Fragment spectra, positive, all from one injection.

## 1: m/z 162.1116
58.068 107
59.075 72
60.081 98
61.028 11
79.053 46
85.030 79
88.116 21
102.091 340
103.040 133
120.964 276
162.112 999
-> Composition C7H16NO3+; not identified further. tR 22 s.
Peak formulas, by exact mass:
162.112 precursor
103.040 C4H7O3+ (loss of C3H9N)
102.091 C5H12NO+ (loss of C2H4O2)
85.030 C4H5O2+ (loss of C3H11NO)
79.053 C6H7+ (loss of CH9NO3)
60.081 C3H10N+ (loss of C4H6O3)

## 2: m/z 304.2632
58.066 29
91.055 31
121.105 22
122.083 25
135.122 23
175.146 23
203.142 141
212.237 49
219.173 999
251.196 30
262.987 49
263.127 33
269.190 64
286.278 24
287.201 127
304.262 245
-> Composition C20H34NO+; not identified further. tR 54 s.
Peak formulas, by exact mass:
304.262 precursor
219.173 C15H23O+ (loss of C5H11N)
212.237 C14H30N+ (loss of C6H4O)
203.142 C14H19O+ (loss of C6H15N)

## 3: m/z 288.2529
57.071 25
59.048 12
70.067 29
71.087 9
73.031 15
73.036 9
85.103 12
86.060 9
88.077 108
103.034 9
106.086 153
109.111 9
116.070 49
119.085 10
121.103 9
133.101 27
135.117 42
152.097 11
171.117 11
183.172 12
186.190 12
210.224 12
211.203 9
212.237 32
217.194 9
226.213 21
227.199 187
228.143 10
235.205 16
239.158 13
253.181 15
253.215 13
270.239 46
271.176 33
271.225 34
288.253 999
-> Composition C16H34NO3+; not identified further. Likely class: Fatty Acyls. tR 56 s.
Peak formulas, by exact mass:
288.253 precursor
271.225 C16H31O3+ (loss of NH3)
253.215 C16H29O2+ (loss of H2O + NH3)
235.205 C16H27O+ (loss of 2 H2O + NH3)
227.199 C14H27O2+ (loss of C2H7NO)
217.194 C16H25+ (loss of H9NO3)
212.237 C14H30N+ (loss of C2H4O3)
135.117 C10H15+ (loss of C6H19NO3)
133.101 C10H13+ (loss of C6H21NO3)
119.085 C9H11+ (loss of C7H23NO3)
116.070 C5H10NO2+ (loss of C11H24O)
106.086 C4H12NO2+ (loss of C12H22O)
88.077 C4H10NO+
86.060 C4H8NO+
71.087 C5H11+
59.048 C3H7O+
57.071 C4H9+

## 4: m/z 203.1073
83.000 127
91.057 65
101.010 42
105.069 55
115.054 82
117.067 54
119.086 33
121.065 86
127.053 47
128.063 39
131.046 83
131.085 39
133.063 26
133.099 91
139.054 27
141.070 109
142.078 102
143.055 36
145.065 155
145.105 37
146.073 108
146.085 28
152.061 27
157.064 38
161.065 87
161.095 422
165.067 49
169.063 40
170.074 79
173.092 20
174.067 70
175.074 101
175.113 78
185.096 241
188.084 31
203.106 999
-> Composition C13H15O2+; not identified further. tR 61 s.
Peak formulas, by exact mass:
203.106 precursor
185.096 C13H13O+ (loss of H2O)
175.113 C12H15O+ (loss of CO)
175.074 C11H11O2+ (loss of C2H4)
169.063 C12H9O+ (loss of CH6O)
161.095 C11H13O+ (loss of C2H2O)
157.064 C11H9O+ (loss of C2H6O)
145.065 C10H9O+ (loss of C3H6O)
141.070 C11H9+ (loss of C2H6O2)
139.054 C11H7+ (loss of C2H8O2)
133.099 C10H13+ (loss of C3H2O2)
133.063 C9H9O+ (loss of C4H6O)
131.085 C10H11+ (loss of C3H4O2)
127.053 C10H7+ (loss of C3H8O2)
121.065 C8H9O+ (loss of C5H6O)
119.086 C9H11+ (loss of C4H4O2)
115.054 C9H7+ (loss of C4H8O2)
105.069 C8H9+ (loss of C5H6O2)

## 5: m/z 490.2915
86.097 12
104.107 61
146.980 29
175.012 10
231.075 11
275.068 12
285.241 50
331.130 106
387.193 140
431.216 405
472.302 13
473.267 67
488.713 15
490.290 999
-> [M+Na]+ of C22H46NO7P. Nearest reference: LPC 14:0; the fit is partial. tR 63 s.
Peak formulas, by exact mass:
490.290 precursor
431.216 C19H37NaO7P+ (loss of C3H9N)
285.241 C17H33O3+
146.980 C2H5NaO4P+
104.107 C5H14NO+
86.097 C5H12N+

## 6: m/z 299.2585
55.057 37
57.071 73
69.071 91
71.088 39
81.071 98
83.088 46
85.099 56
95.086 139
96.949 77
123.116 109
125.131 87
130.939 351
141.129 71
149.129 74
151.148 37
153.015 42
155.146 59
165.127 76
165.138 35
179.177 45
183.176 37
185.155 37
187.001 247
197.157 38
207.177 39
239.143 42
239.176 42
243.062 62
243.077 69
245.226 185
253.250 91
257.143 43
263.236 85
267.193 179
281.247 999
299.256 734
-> Likely formula C18H34O3 ([M+H]+, ion C18H35O3+). Likely class: Fatty Acyls. tR 64 s.
Chance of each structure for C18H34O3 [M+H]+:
10-Oxooctadecanoic acid, CCCCCCCCC(=O)CCCCCCCCC(=O)O (0.16)
FA 18:1+1O, CCCCCCCCC1OC1CCCCCCCC(=O)O (0.07)
9-Oxooctadecanoic acid, CCCCCCCCCC(=O)CCCCCCCC(=O)O (0.04)
8-oxo-octadecanoic acid, CCCCCCCCCCC(=O)CCCCCCC(=O)O (0.04)
not listed (0.69)
Peak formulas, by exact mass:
299.256 precursor
281.247 C18H33O2+ (loss of H2O)
263.236 C18H31O+ (loss of 2 H2O)
253.250 C17H33O+ (loss of CH2O2)
245.226 C18H29+ (loss of 3 H2O)
179.177 C13H23+ (loss of C5H12O3)
141.129 C9H17O+ (loss of C9H18O2)
125.131 C9H17+ (loss of C9H18O3)
123.116 C9H15+ (loss of C9H20O3)
95.086 C7H11+
81.071 C6H9+
69.071 C5H9+

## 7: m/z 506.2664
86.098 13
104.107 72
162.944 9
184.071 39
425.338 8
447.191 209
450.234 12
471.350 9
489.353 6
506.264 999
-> [M+K]+ of LPC 14:0, C22H46NO7P. tR 65 s.
Peak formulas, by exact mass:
506.264 precursor
450.234 C19H42KNO6P+ (loss of C3H4O)
447.191 C19H37KO7P+ (loss of C3H9N)
104.107 C5H14NO+

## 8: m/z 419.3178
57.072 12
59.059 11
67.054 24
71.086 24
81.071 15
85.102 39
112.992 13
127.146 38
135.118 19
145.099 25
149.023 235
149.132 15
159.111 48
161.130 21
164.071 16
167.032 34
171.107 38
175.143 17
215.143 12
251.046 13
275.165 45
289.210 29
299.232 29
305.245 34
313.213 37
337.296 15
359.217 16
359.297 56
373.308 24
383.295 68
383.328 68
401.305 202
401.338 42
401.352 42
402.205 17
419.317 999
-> Composition C26H43O4+; not identified further. tR 72 s.
Chance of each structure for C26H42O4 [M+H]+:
Diisononyl phthalate, CC(C)CCCCCCOC(=O)c1ccccc1C(=O)OCCCCCCC(C)C (0.25)
2-(15-methylheptadecoxycarbonyl)benzoic acid, CCC(C)CCCCCCCCCCCCCCOC(=O)c1ccccc1C(=O)O (0.09)
2-(16-methylheptadecoxycarbonyl)benzoic acid, CC(C)CCCCCCCCCCCCCCCOC(=O)c1ccccc1C(=O)O (0.07)
not listed (0.59)
Peak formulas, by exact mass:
419.317 precursor
401.305 C26H41O3+ (loss of H2O)
383.295 C26H39O2+ (loss of 2 H2O)
373.308 C25H41O2+ (loss of CH2O2)
305.245 C20H33O2+ (loss of C6H10O2)
275.165 C17H23O3+ (loss of C9H20O)
215.143 C15H19O+
167.032 C8H7O4+
149.132 C11H17+
149.023 C8H5O3+
85.102 C6H13+
81.071 C6H9+
71.086 C5H11+
67.054 C5H7+

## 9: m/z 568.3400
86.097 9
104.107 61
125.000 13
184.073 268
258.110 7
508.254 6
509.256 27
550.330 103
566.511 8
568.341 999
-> Lipid: LPC 22:6 (C30H50NO7P, [M+H]+). tR 77 s.
Peak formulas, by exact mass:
568.341 precursor
550.330 C30H49NO6P+ (loss of H2O)
184.073 C5H15NO4P+
125.000 C2H6O4P+
104.107 C5H14NO+

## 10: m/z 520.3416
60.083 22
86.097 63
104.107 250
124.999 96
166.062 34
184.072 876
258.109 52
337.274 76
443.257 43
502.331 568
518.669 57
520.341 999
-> LPC 18:2, C26H50NO7P, [M+H]+; lysophosphatidylcholine by its class-specific fragments. tR 79 s.
Peak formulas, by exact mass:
520.341 precursor
502.331 C26H49NO6P+ (loss of H2O)
443.257 C23H40O6P+ (loss of C3H11NO)
337.274 C21H37O3+ (loss of C5H14NO4P)
258.109 C8H21NO6P+
184.072 C5H15NO4P+
124.999 C2H6O4P+
104.107 C5H14NO+
86.097 C5H12N+

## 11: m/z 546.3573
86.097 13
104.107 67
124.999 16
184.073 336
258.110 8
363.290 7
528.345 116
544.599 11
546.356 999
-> LPC 20:3, C28H52NO7P, [M+H]+; lysophosphatidylcholine by its class-specific fragments. tR 93 s.
Peak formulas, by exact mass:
546.356 precursor
528.345 C28H51NO6P+ (loss of H2O)
184.073 C5H15NO4P+
124.999 C2H6O4P+
104.107 C5H14NO+

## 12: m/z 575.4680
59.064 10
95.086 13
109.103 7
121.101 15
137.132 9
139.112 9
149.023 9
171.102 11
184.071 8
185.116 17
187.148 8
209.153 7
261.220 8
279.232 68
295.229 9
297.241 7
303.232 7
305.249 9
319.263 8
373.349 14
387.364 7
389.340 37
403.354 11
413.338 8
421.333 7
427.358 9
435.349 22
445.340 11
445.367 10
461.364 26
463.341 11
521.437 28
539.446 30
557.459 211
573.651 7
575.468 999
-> Tentative composition C36H63O5+. tR 109 s.
Peak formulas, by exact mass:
575.468 precursor
557.459 C36H61O4+ (loss of H2O)
539.446 C36H59O3+ (loss of 2 H2O)
521.437 C36H57O2+ (loss of 3 H2O)
463.341 C28H47O5+ (loss of C8H16)
461.364 C29H49O4+ (loss of C7H14O)
445.367 C29H49O3+ (loss of C7H14O2)
435.349 C27H47O4+ (loss of C9H16O)
427.358 C29H47O2+ (loss of C7H16O3)
403.354 C27H47O2+ (loss of C9H16O3)
389.340 C26H45O2+ (loss of C10H18O3)
373.349 C26H45O+
305.249 C20H33O2+
279.232 C18H31O2+
261.220 C18H29O+
185.116 C10H17O3+
171.102 C9H15O3+
149.023 C8H5O3+
139.112 C9H15O+
137.132 C10H17+
121.101 C9H13+
95.086 C7H11+

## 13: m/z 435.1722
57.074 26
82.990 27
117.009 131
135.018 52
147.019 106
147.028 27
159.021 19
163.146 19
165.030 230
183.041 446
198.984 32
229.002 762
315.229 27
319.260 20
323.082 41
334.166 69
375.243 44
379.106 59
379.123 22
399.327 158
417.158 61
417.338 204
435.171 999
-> Likely formula C19H32O7P2 ([M+H]+, ion C19H33O7P2+). Likely class: Benzene and substituted derivatives. tR 110 s.
Chance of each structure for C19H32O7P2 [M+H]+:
CC(C)(C)c1ccc(OP2OCC(CO)(COP(O)O)CO2)c(C(C)(C)C)c1 (in silico) (0.20)
not listed (0.80)
Peak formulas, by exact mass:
435.171 precursor
417.158 C19H31O6P2+ (loss of H2O)
379.106 C15H25O7P2+ (loss of C4H8)
323.082 C12H21O6P2+ (loss of C7H12O)
229.002 C5H11O6P2+
165.030 C5H10O4P+
147.019 C5H8O3P+

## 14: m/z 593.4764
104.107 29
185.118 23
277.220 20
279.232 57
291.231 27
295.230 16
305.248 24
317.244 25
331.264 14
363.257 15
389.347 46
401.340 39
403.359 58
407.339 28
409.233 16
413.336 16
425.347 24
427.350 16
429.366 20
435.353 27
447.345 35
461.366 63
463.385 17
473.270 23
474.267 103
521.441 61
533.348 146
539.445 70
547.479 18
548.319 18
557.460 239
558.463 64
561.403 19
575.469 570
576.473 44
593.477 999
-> Composition C36H65O6+; not identified further. tR 117 s.
Peak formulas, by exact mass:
593.477 precursor
575.469 C36H63O5+ (loss of H2O)
557.460 C36H61O4+ (loss of 2 H2O)
539.445 C36H59O3+ (loss of 3 H2O)
461.366 C29H49O4+ (loss of C7H16O2)
447.345 C28H47O4+ (loss of C8H18O2)
407.339 C22H47O6+ (loss of C14H18)
403.359 C27H47O2+ (loss of C9H18O4)
401.340 C27H45O2+ (loss of C9H20O4)
317.244 C21H33O2+
305.248 C20H33O2+
291.231 C19H31O2+
279.232 C18H31O2+
185.118 C10H17O3+

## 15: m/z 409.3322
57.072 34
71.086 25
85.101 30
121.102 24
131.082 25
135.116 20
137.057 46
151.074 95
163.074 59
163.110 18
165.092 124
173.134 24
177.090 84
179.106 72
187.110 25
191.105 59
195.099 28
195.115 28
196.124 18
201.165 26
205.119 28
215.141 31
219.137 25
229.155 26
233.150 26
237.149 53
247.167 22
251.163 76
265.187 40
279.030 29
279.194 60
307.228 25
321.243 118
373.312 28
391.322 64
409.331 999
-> Formula only (level 4): ion C25H45O4+; adduct uncertain. tR 118 s.
Peak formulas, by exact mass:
409.331 precursor
391.322 C25H43O3+ (loss of H2O)
373.312 C25H41O2+ (loss of 2 H2O)
321.243 C20H33O3+ (loss of C5H12O)
307.228 C19H31O3+ (loss of C6H14O)
279.194 C17H27O3+ (loss of C8H18O)
251.163 C15H23O3+ (loss of C10H22O)
237.149 C14H21O3+ (loss of C11H24O)
219.137 C14H19O2+ (loss of C11H26O2)
215.141 C15H19O+ (loss of C10H26O3)
201.165 C15H21+
195.115 C15H15+
191.105 C12H15O2+
187.110 C13H15O+
179.106 C11H15O2+
177.090 C11H13O2+
165.092 C10H13O2+
163.110 C11H15O+
163.074 C10H11O2+
151.074 C9H11O2+
135.116 C10H15+
121.102 C9H13+
85.101 C6H13+
71.086 C5H11+

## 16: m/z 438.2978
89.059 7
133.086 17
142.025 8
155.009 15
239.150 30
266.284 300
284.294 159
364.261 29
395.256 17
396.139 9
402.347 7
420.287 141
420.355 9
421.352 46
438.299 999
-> [M+H]+ of C21H44NO6P. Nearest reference: LPE O-16:1; the fit is partial. tR 124 s.
Peak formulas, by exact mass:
438.299 precursor
420.287 C21H43NO5P+ (loss of H2O)
364.261 C18H39NO4P+ (loss of C3H6O2)
284.294 C18H38NO+ (loss of C3H7O5P)
266.284 C18H36N+ (loss of C3H9O6P)
155.009 C3H8O5P+
142.025 C2H9NO4P+

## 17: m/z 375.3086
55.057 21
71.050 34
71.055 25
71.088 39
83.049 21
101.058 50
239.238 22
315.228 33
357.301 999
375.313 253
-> Likely formula C21H42O5 ([M+H]+, ion C21H43O5+). tR 151 s.
Chance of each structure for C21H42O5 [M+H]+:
[3-hydroxy-2,2-bis(hydroxymethyl)propyl] hexadecanoate, CCCCCCCCCCCCCCCC(=O)OCC(CO)(CO)CO (0.20)
not listed (0.80)
Peak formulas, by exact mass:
375.313 precursor
357.301 C21H41O4+ (loss of H2O)
101.058 C5H9O2+

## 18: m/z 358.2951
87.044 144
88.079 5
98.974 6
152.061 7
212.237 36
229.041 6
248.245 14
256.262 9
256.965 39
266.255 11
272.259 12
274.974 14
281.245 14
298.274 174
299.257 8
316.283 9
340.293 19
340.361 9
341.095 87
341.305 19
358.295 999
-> Composition C20H40NO4+; not identified further. tR 170 s.
Peak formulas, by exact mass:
358.295 precursor
316.283 C18H38NO3+ (loss of C2H2O)
299.257 C18H35O3+ (loss of C2H5NO)
298.274 C18H36NO2+ (loss of C2H4O2)
281.245 C18H33O2+ (loss of C2H7NO2)
272.259 C16H34NO2+ (loss of C4H6O2)
256.262 C16H34NO+ (loss of C4H6O3)
212.237 C14H30N+ (loss of C6H10O4)
87.044 C4H7O2+

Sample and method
Run type: pooled QC
Method: QTOF positive mode
Title: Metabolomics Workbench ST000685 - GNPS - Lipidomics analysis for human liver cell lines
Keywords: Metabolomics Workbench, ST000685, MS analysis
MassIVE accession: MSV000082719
